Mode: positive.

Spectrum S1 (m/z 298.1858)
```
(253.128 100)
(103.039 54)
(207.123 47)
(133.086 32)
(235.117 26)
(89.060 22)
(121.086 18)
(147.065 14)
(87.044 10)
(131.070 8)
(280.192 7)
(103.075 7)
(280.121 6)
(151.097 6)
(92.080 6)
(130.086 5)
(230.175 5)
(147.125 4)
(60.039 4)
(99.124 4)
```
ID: C12H28NO7+; most likely C12H24O7 as [M+NH4]+. No structure assigned. Class: Carboxylic acids and derivatives. Estimated probability 0.97. Retention 8.0 min.
Peaks: 87.044: C4H7O2+; 89.060: C4H9O2+; 103.039: C4H7O3+ loss of C8H21NO4; 103.075: C5H11O2+ loss of C7H17NO5; 121.086: C5H13O3+ loss of C7H15NO4; 131.070: C6H11O3+ loss of C6H17NO4; 133.086: C6H13O3+ loss of C6H15NO4; 147.065: C6H11O4+ loss of C6H17NO3; 151.097: C6H15O4+ loss of C6H13NO3; 207.123: C9H19O5+ loss of C3H9NO2; 235.117: C10H19O6+ loss of C2H9NO; 253.128: C10H21O7+ loss of C2H7N
Structure candidates for C12H24O7 [M+NH4]+, most likely first: 0.48 CCOC(=O)COCCOCCOCCOCCO; 0.52 not listed

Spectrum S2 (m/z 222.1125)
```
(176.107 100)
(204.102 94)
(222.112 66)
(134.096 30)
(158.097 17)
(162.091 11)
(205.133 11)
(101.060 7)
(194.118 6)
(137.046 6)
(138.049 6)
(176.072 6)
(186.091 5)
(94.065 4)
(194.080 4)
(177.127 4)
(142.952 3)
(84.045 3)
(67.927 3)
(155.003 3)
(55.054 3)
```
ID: The ion is C12H16NO3+. Estimated probability 1.00. Retention 8.1 min.
Peaks: 94.065: C6H8N+ loss of C6H8O3; 101.060: C5H9O2+ loss of C7H7NO; 134.096: C9H12N+ loss of C3H4O3; 158.097: C11H12N+ loss of CH2O2 + H2O; 162.091: C10H12NO+ loss of C2H4O2; 176.107: C11H14NO+ loss of CH2O2; 186.091: C12H12NO+ loss of 2 H2O; 194.118: C11H16NO2+ loss of CO; 204.102: C12H14NO2+ loss of H2O; 222.112: C12H16NO3+ (precursor)

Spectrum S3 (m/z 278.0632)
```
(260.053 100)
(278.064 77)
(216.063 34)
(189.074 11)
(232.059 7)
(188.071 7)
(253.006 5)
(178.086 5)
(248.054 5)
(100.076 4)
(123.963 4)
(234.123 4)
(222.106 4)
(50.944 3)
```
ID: C11H13NNaO6+; most likely C11H13NO6 as [M+Na]+. No structure assigned. Estimated probability 0.97. Retention 8.0 min.
Peaks: 100.076: C5H10NO+ loss of C6H3NaO5; 216.063: C10H11NNaO3+ loss of CH2O3; 248.054: C10H11NNaO5+ loss of CH2O; 260.053: C11H11NNaO5+ loss of H2O; 278.064: C11H13NNaO6+ (precursor)
Structure candidates for C11H13NO6 [M+Na]+, most likely first: 0.36 O=C(O)C(CO)N1C(=O)C2C3CCC(O3)C2C1=O; 0.64 not listed

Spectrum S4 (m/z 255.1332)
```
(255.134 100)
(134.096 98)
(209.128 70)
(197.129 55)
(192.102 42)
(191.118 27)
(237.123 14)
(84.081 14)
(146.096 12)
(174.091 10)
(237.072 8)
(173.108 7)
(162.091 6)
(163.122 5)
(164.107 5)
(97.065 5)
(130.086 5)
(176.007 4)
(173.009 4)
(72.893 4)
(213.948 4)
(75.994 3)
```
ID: C12H19N2O4+; most likely C12H18N2O4 as [M+H]+. No structure assigned. Estimated probability 0.99. Retention 7.9 min.
Peaks: 84.081: C5H10N+ loss of C7H9NO4; 97.065: C6H9O+ loss of C6H10N2O3; 130.086: C6H12NO2+ loss of C6H7NO2; 134.096: C9H12N+ loss of C3H7NO4; 146.096: C10H12N+ loss of C2H7NO4; 162.091: C10H12NO+ loss of C2H7NO3; 164.107: C10H14NO+ loss of C2H5NO3; 173.108: C11H13N2+ loss of CH6O4; 174.091: C11H12NO+ loss of CH7NO3; 191.118: C11H15N2O+ loss of CH2O2 + H2O; 192.102: C11H14NO2+ loss of CH5NO2; 197.129: C10H17N2O2+ loss of C2H2O2; 209.128: C11H17N2O2+ loss of CH2O2; 237.123: C12H17N2O3+ loss of H2O; 255.134: C12H19N2O4+ (precursor)
Structure candidates for C12H18N2O4 [M+H]+, most likely first: 0.09 pyrraline, NC(CCCCn1c(C=O)ccc1CO)C(=O)O; 0.05 NC(CCCCn1cccc1C(=O)CO)C(=O)O (in silico); 0.86 not listed

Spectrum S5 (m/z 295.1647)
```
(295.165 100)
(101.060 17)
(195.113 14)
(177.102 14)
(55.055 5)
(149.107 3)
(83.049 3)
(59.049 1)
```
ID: The ion is C15H23N2O4+. Estimated probability 0.95. Retention 8.0 min.
Peaks: 55.055: C4H7+; 59.049: C3H7O+; 83.049: C5H7O+; 101.060: C5H9O2+ loss of C10H14N2O2; 149.107: C9H13N2+ loss of C6H10O4; 177.102: C10H13N2O+ loss of C5H10O3; 195.113: C10H15N2O2+ loss of C5H8O2; 295.165: C15H23N2O4+ (precursor)

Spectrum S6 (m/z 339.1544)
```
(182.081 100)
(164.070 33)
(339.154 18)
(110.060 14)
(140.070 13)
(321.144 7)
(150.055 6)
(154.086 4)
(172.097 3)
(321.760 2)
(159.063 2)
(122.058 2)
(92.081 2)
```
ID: The ion is C16H23N2O6+. Estimated probability 0.97. Retention 8.2 min.
Peaks: 110.060: C6H8NO+; 140.070: C7H10NO2+ loss of C9H13NO4; 150.055: C8H8NO2+ loss of C8H15NO4; 164.070: C9H10NO2+ loss of C7H13NO4; 182.081: C9H12NO3+ loss of C7H11NO3; 321.144: C16H21N2O5+ loss of H2O; 339.154: C16H23N2O6+ (precursor)

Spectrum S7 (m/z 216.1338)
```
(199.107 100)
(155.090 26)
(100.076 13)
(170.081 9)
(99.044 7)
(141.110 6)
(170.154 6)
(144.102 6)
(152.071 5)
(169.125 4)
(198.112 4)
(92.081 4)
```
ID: Best formula C9H17N3O3 as [M+H]+; not identified further. Retention 8.2 min.
Peaks: 99.044: C5H7O2+ loss of C4H11N3O; 100.076: C5H10NO+ loss of C4H8N2O2; 144.102: C7H14NO2+ loss of C2H4N2O; 152.071: C8H10NO2+ loss of CH8N2O; 170.081: C8H12NO3+ loss of CH6N2; 199.107: C9H15N2O3+ loss of NH3

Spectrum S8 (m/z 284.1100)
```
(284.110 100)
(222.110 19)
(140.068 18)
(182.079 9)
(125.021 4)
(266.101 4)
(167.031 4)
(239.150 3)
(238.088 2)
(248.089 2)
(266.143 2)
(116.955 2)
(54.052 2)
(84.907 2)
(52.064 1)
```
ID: C11H19NNaO6+; most likely C11H19NO6 as [M+Na]+. No structure assigned. Estimated probability 0.97. Retention 8.1 min.
Peaks: 125.021: C4H6NaO3+ loss of C7H13NO3; 140.068: C5H11NNaO2+ loss of C6H8O4; 167.031: C6H8NaO4+ loss of C5H11NO2; 182.079: C7H13NNaO3+ loss of C4H6O3; 222.110: C10H17NNaO3+ loss of CH2O3; 284.110: C11H19NNaO6+ (precursor)

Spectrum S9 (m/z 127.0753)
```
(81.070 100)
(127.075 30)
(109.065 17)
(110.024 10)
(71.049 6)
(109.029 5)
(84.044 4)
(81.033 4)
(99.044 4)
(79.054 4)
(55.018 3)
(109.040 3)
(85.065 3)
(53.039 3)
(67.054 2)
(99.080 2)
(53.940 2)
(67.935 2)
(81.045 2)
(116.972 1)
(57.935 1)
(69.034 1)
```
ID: The ion is C7H11O2+. Estimated probability 1.00. Retention 8.2 min.
Peaks: 71.049: C4H7O+ loss of C3H4O; 81.033: C5H5O+ loss of C2H6O; 81.070: C6H9+ loss of CH2O2; 109.065: C7H9O+ loss of H2O; 127.075: C7H11O2+ (precursor)

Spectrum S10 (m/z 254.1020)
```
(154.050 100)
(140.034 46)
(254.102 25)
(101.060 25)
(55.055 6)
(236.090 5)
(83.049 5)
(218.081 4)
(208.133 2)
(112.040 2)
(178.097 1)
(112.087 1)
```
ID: The ion is C12H16NO5+. Class: Pyridines and derivatives. Estimated probability 0.99. Retention 8.0 min.
Peaks: 55.055: C4H7+ loss of C8H9NO5; 83.049: C5H7O+ loss of C7H9NO4; 101.060: C5H9O2+ loss of C7H7NO3; 140.034: C6H6NO3+ loss of C6H10O2; 154.050: C7H8NO3+ loss of C5H8O2; 254.102: C12H16NO5+ (precursor)

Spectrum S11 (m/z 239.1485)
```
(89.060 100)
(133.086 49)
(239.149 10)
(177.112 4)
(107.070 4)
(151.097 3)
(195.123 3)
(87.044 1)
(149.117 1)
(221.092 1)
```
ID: The ion is C10H23O6+. Class: Organooxygen compounds. May be an in-source fragment. Estimated probability 1.00. Retention 8.0 min.
Peaks: 89.060: C4H9O2+ loss of C6H14O4; 133.086: C6H13O3+ loss of C4H10O3; 177.112: C8H17O4+ loss of C2H6O2; 239.149: C10H23O6+ (precursor)

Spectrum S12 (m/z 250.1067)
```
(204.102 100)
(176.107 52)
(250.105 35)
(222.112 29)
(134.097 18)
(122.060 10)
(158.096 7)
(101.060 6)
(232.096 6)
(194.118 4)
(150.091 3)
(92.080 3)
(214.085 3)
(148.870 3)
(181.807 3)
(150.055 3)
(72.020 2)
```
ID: The ion is C13H16NO4+. Estimated probability 1.00. Retention 8.1 min.
Peaks: 101.060: C5H9O2+ loss of C8H7NO2; 122.060: C7H8NO+ loss of C6H8O3; 134.097: C9H12N+ loss of C4H4O4; 158.096: C11H12N+ loss of C2H4O4; 176.107: C11H14NO+ loss of C2H2O3; 194.118: C11H16NO2+ loss of C2O2; 204.102: C12H14NO2+ loss of CH2O2; 222.112: C12H16NO3+ loss of CO; 232.096: C13H14NO3+ loss of H2O; 250.105: C13H16NO4+ (precursor)

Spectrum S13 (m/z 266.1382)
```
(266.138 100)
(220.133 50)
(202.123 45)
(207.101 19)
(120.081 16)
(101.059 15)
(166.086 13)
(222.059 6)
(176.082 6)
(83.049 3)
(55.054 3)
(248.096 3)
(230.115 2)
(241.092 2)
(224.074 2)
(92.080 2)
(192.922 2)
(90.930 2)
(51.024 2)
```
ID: The ion is C14H20NO4+. Class: Carboxylic acids and derivatives. Estimated probability 0.99. Retention 8.4 min.
Peaks: 55.054: C4H7+; 83.049: C5H7O+ loss of C9H13NO3; 101.059: C5H9O2+ loss of C9H11NO2; 120.081: C8H10N+ loss of C6H10O4; 166.086: C9H12NO2+ loss of C5H8O2; 202.123: C13H16NO+ loss of CH2O2 + H2O; 207.101: C12H15O3+ loss of C2H5NO; 220.133: C13H18NO2+ loss of CH2O2; 266.138: C14H20NO4+ (precursor)

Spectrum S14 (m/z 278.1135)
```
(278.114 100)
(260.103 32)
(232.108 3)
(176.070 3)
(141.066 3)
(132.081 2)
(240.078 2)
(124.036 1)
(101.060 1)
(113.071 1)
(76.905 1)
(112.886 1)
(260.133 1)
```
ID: C13H16N3O4+; most likely C13H15N3O4 as [M+H]+. No structure assigned. Estimated probability 0.82. Retention 8.4 min.
Peaks: 101.060: C5H9O2+ loss of C8H7N3O2; 113.071: C5H9N2O+ loss of C8H7NO3; 132.081: C9H10N+ loss of C4H6N2O4; 141.066: C6H9N2O2+ loss of C7H7NO2; 176.070: C10H10NO2+ loss of C3H6N2O2; 232.108: C12H14N3O2+ loss of CH2O2; 260.103: C13H14N3O3+ loss of H2O; 278.114: C13H16N3O4+ (precursor)

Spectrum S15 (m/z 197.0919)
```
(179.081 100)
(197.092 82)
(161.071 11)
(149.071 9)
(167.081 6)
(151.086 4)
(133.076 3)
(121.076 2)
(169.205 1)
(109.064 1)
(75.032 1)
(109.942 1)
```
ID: The ion is C9H13N2O3+. Estimated probability 1.00. Retention 7.9 min.
Peaks: 149.071: C8H9N2O+ loss of CH4O2; 161.071: C9H9N2O+ loss of 2 H2O; 167.081: C8H11N2O2+ loss of CH2O; 179.081: C9H11N2O2+ loss of H2O; 197.092: C9H13N2O3+ (precursor)

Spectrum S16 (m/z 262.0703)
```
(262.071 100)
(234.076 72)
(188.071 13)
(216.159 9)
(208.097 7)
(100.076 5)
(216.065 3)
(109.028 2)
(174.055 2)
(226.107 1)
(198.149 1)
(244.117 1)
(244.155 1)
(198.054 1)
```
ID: C13H12NO5+ fits the precursor and fragments; [M+H]+ of C13H11NO5. Structure not assigned. Retention 8.1 min.
Peaks: 188.071: C11H10NO2+ loss of C2H2O3; 216.065: C12H10NO3+ loss of CH2O2; 234.076: C12H12NO4+ loss of CO; 262.071: C13H12NO5+ (precursor)

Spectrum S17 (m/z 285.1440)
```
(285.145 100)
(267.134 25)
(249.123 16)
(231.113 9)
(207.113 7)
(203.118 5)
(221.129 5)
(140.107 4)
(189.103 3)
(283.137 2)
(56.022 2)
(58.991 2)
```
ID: C13H21N2O5+; most likely C13H20N2O5 as [M+H]+. No structure assigned. Estimated probability 0.75. Retention 8.2 min.
Peaks: 140.107: C8H14NO+ loss of C5H7NO4; 203.118: C12H15N2O+ loss of CH6O4; 207.113: C11H15N2O2+ loss of C2H6O3; 221.129: C12H17N2O2+ loss of CH2O2 + H2O; 231.113: C13H15N2O2+ loss of 3 H2O; 249.123: C13H17N2O3+ loss of 2 H2O; 267.134: C13H19N2O4+ loss of H2O; 285.145: C13H21N2O5+ (precursor)

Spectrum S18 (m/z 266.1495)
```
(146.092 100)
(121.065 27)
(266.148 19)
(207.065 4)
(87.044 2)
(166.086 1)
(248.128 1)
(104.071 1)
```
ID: Tentative composition C13H20N3O3+. Estimated probability 0.71. Retention 8.1 min.
Peaks: 121.065: C8H9O+ loss of C5H11N3O2; 146.092: C5H12N3O2+ loss of C8H8O; 266.148: C13H20N3O3+ (precursor)

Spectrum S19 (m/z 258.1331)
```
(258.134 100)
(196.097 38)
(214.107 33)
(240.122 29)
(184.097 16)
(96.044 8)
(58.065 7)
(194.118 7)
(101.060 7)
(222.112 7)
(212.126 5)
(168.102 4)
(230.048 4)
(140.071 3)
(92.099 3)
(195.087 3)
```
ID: C12H20NO5+; most likely C12H19NO5 as [M+H]+. No structure assigned. Estimated probability 0.81. Retention 8.1 min.
Peaks: 58.065: C3H8N+; 96.044: C5H6NO+ loss of C7H14O4; 101.060: C5H9O2+ loss of C7H11NO3; 140.071: C7H10NO2+ loss of C5H10O3; 168.102: C9H14NO2+ loss of C3H6O3; 184.097: C9H14NO3+ loss of C3H6O2; 194.118: C11H16NO2+ loss of CH2O2 + H2O; 196.097: C10H14NO3+ loss of C2H6O2; 214.107: C10H16NO4+ loss of C2H4O; 222.112: C12H16NO3+ loss of 2 H2O; 240.122: C12H18NO4+ loss of H2O; 258.134: C12H20NO5+ (precursor)

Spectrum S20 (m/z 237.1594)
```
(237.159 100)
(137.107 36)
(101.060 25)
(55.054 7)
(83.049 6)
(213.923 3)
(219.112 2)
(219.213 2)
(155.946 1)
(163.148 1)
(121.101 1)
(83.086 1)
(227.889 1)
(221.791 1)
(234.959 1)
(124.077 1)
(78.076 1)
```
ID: The ion is C13H21N2O2+. Estimated probability 0.98. Retention 7.9 min.
Peaks: 55.054: C4H7+ loss of C9H14N2O2; 83.049: C5H7O+ loss of C8H14N2O; 101.060: C5H9O2+ loss of C8H12N2; 137.107: C8H13N2+ loss of C5H8O2; 237.159: C13H21N2O2+ (precursor)

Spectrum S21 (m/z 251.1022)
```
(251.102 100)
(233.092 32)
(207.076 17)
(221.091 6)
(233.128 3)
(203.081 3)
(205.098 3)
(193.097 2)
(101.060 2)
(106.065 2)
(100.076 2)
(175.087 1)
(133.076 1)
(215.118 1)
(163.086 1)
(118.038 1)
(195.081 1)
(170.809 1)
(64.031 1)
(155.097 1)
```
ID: The ion is C12H15N2O4+. Estimated probability 0.99. Retention 8.3 min.
Peaks: 100.076: C5H10NO+ loss of C7H5NO3; 101.060: C5H9O2+ loss of C7H6N2O2; 106.065: C7H8N+ loss of C5H7NO4; 175.087: C10H11N2O+ loss of C2H4O3; 193.097: C10H13N2O2+ loss of C2H2O2; 203.081: C11H11N2O2+ loss of CH4O2; 207.076: C10H11N2O3+ loss of C2H4O; 221.091: C11H13N2O3+ loss of CH2O; 233.092: C12H13N2O3+ loss of H2O; 251.102: C12H15N2O4+ (precursor)

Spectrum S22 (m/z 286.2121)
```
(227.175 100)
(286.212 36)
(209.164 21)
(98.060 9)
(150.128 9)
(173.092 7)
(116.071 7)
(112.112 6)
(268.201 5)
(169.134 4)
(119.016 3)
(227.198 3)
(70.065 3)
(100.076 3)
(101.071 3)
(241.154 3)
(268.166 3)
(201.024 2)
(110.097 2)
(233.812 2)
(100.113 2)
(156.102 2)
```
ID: Tentative composition C14H28N3O3+. Estimated probability 0.80. Retention 7.9 min.
Peaks: 98.060: C5H8NO+ loss of C9H20N2O2; 112.112: C7H14N+ loss of C7H14N2O3; 116.071: C5H10NO2+ loss of C9H18N2O; 150.128: C10H16N+ loss of C4H12N2O3; 169.134: C9H17N2O+ loss of C5H11NO2; 173.092: C7H13N2O3+ loss of C7H15N; 209.164: C12H21N2O+ loss of C2H7NO2; 227.175: C12H23N2O2+ loss of C2H5NO; 268.201: C14H26N3O2+ loss of H2O; 286.212: C14H28N3O3+ (precursor)

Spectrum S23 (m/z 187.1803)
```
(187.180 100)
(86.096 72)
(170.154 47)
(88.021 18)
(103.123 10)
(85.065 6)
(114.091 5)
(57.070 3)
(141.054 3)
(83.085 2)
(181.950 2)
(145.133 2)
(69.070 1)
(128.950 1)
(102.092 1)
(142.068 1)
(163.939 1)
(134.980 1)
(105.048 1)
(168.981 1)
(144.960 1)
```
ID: C10H23N2O+; most likely C10H22N2O as [M+H]+. No structure assigned. Estimated probability 0.97. Retention 8.2 min.
Peaks: 57.070: C4H9+ loss of C6H14N2O; 85.065: C5H9O+ loss of C5H14N2; 86.096: C5H12N+ loss of C5H11NO; 103.123: C5H15N2+ loss of C5H8O; 114.091: C6H12NO+ loss of C4H11N; 170.154: C10H20NO+ loss of NH3; 187.180: C10H23N2O+ (precursor)
Structure candidates for C10H22N2O [M+H]+, most likely first: 0.06 C5:0 Cadaverine, CCCCC(=O)NCCCCCN (in silico); 0.05 N-(5-aminopentyl)-3-methylbutanamide, CC(C)CC(=O)NCCCCCN (in silico); 0.89 not listed

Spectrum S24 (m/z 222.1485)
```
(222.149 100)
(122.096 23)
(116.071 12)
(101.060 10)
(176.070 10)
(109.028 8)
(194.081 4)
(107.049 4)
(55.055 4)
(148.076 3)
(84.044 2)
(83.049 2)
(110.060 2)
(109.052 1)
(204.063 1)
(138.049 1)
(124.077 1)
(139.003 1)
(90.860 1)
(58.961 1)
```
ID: The ion is C13H20NO2+. Estimated probability 0.99. Retention 8.0 min.
Peaks: 55.055: C4H7+ loss of C9H13NO2; 83.049: C5H7O+ loss of C8H13NO; 84.044: C4H6NO+ loss of C9H14O; 101.060: C5H9O2+ loss of C8H11N; 107.049: C7H7O+ loss of C6H13NO; 109.028: C6H5O2+ loss of C7H15N; 110.060: C6H8NO+ loss of C7H12O; 116.071: C5H10NO2+ loss of C8H10; 122.096: C8H12N+ loss of C5H8O2; 148.076: C9H10NO+ loss of C4H10O; 222.149: C13H20NO2+ (precursor)

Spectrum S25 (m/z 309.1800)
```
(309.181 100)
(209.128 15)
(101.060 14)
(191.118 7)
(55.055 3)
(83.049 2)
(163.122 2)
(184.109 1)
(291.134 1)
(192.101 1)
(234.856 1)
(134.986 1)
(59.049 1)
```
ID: The ion is C16H25N2O4+. Estimated probability 0.98. Retention 8.2 min.
Peaks: 55.055: C4H7+; 59.049: C3H7O+; 83.049: C5H7O+; 101.060: C5H9O2+; 163.122: C10H15N2+ loss of C6H10O4; 191.118: C11H15N2O+ loss of C5H10O3; 192.101: C11H14NO2+ loss of C5H11NO2; 209.128: C11H17N2O2+ loss of C5H8O2; 309.181: C16H25N2O4+ (precursor)

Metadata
Sample origin: Homo sapiens
Sample: method: LC-MS/MS positive, data-dependent MS2 setting IE0; material: stool; treatment: vegan diet; extract: lyophilized
Project: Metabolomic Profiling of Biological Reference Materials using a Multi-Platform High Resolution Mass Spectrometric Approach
Keywords: Metabolomics, Biofluid
